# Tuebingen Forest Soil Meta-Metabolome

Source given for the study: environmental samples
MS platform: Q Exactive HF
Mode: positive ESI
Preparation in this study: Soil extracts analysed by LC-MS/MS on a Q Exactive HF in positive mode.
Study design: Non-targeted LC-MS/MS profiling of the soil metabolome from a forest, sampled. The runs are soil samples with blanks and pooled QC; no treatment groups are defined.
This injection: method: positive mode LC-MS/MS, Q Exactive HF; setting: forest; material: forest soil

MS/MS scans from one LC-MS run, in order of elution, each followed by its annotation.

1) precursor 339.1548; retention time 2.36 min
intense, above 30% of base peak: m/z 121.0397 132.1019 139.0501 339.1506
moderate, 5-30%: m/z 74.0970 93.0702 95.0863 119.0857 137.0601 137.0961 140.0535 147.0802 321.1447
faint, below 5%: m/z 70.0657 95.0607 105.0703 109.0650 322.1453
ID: Fragment formulas: 139.0501 C6H7N2O2+, 132.1019 C6H14NO2+. C16H23N2O6+; most likely C16H22N2O6 as [M+H]+. No structure assigned.

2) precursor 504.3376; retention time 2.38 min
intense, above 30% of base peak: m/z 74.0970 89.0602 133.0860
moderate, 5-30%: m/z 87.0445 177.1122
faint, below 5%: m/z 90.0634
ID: Fragments: 177.1122 C8H17O4+, 89.0602 C4H9O2+. Ion formula C22H50NO11+; adduct and structure open. Likely class: Organooxygen compounds.

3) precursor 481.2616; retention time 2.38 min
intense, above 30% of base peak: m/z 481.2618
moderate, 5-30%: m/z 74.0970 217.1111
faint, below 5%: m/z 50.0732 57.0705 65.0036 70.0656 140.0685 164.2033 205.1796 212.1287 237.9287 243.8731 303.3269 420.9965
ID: No confident match or formula.

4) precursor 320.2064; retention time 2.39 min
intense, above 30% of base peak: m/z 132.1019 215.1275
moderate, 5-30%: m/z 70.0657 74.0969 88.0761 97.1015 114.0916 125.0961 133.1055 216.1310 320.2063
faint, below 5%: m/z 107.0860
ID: Peaks explained: 215.1275 C11H19O4+, 132.1019 C6H14NO2+, 114.0916 C6H12NO+. C15H30NO6+; most likely C15H29NO6 as [M+H]+. No structure assigned.
Candidates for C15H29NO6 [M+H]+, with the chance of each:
  O=C(O)CCCCCCCC(=O)OCCN(CCO)CCO (in silico) (0.13)
  other (0.87)

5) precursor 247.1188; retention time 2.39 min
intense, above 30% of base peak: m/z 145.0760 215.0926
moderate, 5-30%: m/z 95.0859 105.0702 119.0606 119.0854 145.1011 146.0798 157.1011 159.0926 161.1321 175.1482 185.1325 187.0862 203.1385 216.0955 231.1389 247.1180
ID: Fragments: 215.0926 C11H11N4O+, 187.0862 C11H11N2O+, 145.0760 C9H9N2+. C12H15N4O2+; most likely C12H14N4O2 as [M+H]+. No structure assigned.

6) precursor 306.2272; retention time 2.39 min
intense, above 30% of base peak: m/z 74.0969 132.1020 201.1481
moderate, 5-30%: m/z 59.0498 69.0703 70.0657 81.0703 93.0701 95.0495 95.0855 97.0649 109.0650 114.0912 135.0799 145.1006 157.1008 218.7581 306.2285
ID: Ion formula C15H32NO5+; adduct and structure open. Another ion of the same compound would help confirm this.

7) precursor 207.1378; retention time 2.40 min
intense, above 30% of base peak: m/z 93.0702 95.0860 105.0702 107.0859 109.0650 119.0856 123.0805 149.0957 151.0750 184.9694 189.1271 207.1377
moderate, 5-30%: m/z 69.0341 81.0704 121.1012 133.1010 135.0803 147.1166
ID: Ion formula C13H19O2+; adduct and structure open.

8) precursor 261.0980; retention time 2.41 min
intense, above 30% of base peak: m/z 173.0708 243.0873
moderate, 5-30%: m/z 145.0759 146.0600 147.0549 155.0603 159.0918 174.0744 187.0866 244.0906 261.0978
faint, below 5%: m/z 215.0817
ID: Main product ions: 243.0873 C12H11N4O2+, 173.0708 C10H9N2O+. C12H13N4O3+; most likely C12H12N4O3 as [M+H]+. No structure assigned.

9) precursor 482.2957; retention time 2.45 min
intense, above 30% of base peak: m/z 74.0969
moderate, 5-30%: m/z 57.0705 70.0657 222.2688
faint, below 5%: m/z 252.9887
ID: No annotation.

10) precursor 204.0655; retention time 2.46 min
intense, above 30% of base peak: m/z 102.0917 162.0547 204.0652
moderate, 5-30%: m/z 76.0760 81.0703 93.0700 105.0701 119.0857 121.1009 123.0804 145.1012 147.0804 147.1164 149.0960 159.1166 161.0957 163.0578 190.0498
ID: C11H10NO3+; most likely C11H9NO3 as [M+H]+. No structure assigned.

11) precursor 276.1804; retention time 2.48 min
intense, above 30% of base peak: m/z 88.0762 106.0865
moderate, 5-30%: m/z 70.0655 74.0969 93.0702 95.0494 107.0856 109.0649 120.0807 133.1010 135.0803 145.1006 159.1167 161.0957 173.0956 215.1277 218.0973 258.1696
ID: Peaks explained: 215.1277 C11H19O4+, 106.0865 C4H12NO2+, 88.0762 C4H10NO+. C13H26NO5+; most likely C13H25NO5 as [M+H]+. No structure assigned.
Candidates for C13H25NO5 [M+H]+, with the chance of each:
  O=C(O)CCCCCCCC(=O)OCCNCCO (in silico) (0.12)
  O=C(O)CCCCCCCC(=O)N(CCO)CCO (in silico) (0.09)
  other (0.79)

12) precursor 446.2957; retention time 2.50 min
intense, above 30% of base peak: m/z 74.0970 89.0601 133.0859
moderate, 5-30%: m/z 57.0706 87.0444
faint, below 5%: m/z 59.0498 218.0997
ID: Fragment formulas: 89.0601 C4H9O2+, 87.0444 C4H7O2+, 59.0498 C3H7O+, 57.0706 C4H9+. Ion formula C19H44NO10+; adduct and structure open. Likely class: Organooxygen compounds.

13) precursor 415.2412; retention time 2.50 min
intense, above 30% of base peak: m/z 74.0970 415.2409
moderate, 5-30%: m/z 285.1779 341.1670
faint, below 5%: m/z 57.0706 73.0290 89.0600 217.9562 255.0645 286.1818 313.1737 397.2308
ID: C18H36N2NaO7+; most likely C18H36N2O7 as [M+Na]+. No structure assigned. Another ion of the same compound would help confirm this.

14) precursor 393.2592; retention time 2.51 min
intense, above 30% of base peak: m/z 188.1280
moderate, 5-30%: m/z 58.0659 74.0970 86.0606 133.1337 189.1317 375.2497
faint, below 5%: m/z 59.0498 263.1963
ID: C18H37N2O7+; most likely C18H36N2O7 as [M+H]+. No structure assigned.
Candidates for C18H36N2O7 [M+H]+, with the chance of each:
  CC(C)(CO)C(O)C(=O)NCCCOCCCNC(=O)C(O)C(C)(C)CO (in silico) (0.14)
  CC(C)(COCC(C)(C)C(O)C(=O)NCCCO)C(O)C(=O)NCCCO (0.04)
  other (0.82)

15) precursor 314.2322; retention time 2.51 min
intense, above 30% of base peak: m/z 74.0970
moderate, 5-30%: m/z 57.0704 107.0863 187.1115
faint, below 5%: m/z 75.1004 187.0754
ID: Fragment formulas: 107.0863 C8H11+, 57.0704 C4H9+. Ion formula C17H32NO4+; adduct and structure open.

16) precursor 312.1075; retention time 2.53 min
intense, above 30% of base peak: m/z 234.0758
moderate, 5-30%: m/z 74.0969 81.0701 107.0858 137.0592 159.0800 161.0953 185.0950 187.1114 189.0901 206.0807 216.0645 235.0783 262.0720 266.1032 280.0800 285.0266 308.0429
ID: Fragment formulas: 266.1032 C13H16NO5+, 262.0720 C13H12NO5+, 234.0758 C12H12NO4+, 206.0807 C11H12NO3+, 187.1114 C13H15O+, 74.0969 C4H12N+. C14H18NO7+; most likely C14H17NO7 as [M+H]+. No structure assigned.

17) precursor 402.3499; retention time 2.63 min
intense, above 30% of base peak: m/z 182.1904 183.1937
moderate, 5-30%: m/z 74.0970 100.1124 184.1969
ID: No confident match or formula.

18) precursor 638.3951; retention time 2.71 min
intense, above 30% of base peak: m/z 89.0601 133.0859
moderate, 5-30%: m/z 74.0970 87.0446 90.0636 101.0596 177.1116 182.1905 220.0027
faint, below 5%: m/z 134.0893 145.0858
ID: Assigned ions: 177.1116 C8H17O4+, 89.0601 C4H9O2+, 87.0446 C4H7O2+. C27H60NO15+; most likely C27H56O15 as [M+NH4]+. No structure assigned.
Candidates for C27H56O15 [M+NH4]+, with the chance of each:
  OCCOCCOCCOCCOCCOCCOCCOCCOCCOCCOCCOCOCCOCCO (0.11)
  OCCOCCOCCOCCOCCOCCOCC(O)COCCOCCOCCOCCOCCOCCO (in silico) (0.10)
  other (0.79)

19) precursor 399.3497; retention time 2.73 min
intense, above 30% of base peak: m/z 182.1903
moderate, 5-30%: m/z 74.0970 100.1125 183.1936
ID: No annotation.

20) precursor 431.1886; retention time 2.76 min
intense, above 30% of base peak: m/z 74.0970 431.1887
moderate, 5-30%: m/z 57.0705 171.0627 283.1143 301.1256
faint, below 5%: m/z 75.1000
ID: Unassigned.

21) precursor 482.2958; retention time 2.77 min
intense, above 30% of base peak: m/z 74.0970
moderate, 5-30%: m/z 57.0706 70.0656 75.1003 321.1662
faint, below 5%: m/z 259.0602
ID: No annotation.

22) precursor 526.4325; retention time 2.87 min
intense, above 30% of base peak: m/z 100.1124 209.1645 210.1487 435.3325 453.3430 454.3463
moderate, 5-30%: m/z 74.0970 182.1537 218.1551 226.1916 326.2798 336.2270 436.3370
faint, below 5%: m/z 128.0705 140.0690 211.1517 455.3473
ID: No annotation.

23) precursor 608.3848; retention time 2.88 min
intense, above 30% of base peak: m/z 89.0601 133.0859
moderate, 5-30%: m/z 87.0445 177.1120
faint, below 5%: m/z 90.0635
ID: Fragment formulas: 177.1120 C8H17O4+, 89.0601 C4H9O2+, 87.0445 C4H7O2+. Tentative: HO-PEG13-OH (C26H54O14, [M+NH4]+), OCCOCCOCCOCCOCCOCCOCCOCCOCCOCCOCCOCCOCCO, or a close isomer.

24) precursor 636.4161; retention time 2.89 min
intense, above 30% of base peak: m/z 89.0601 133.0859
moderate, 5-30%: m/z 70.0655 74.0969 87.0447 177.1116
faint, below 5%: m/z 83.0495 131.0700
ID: Fragment formulas: 89.0601 C4H9O2+, 87.0447 C4H7O2+. Ion formula C28H62NO14+; adduct and structure open. Likely class: Organooxygen compounds.

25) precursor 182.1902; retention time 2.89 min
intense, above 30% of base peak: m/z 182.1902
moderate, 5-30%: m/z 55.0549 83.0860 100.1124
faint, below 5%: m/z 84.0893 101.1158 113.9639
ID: Main product ions: 100.1124 C6H14N+, 83.0860 C6H11+, 55.0549 C4H7+. Ion formula C12H24N+; adduct and structure open. Likely class: Organonitrogen compounds.

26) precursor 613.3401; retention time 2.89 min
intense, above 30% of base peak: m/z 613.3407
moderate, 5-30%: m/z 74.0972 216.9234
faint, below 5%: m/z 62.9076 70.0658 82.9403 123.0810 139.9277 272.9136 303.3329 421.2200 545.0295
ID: No confident match or formula.

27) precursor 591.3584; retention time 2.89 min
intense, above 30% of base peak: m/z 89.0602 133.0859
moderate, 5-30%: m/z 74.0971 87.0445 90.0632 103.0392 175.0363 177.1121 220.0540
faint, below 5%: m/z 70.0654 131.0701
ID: Fragments: 89.0602 C4H9O2+, 87.0445 C4H7O2+. Best structure, with high confidence: HO-PEG13-OH, OCCOCCOCCOCCOCCOCCOCCOCCOCCOCCOCCOCCOCCO (C26H54O14, [M+H]+). Likely class: Organooxygen compounds.
Candidates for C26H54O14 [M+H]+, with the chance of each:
  HO-PEG13-OH, OCCOCCOCCOCCOCCOCCOCCOCCOCCOCCOCCOCCOCCO (0.93)
  other (0.07)

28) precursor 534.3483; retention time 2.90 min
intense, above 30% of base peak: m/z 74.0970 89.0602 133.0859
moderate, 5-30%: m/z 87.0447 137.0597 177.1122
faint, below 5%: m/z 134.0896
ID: Main product ions: 137.0597 C8H9O2+, 89.0602 C4H9O2+, 87.0447 C4H7O2+. Ion formula C23H52NO12+; adduct and structure open. Likely class: Organooxygen compounds.

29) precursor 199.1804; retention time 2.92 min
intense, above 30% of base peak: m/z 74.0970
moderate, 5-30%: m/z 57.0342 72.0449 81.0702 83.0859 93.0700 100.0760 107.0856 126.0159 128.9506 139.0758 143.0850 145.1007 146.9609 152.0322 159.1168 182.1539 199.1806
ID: C11H23N2O+; most likely C11H22N2O as [M+H]+. No structure assigned. Likely class: Organic carbonic acids and derivatives.
Candidates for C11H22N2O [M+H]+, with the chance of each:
  3-cyclohexyl-1,1-diethylurea, CCN(CC)C(=O)NC1CCCCC1 (0.18)
  other (0.82)
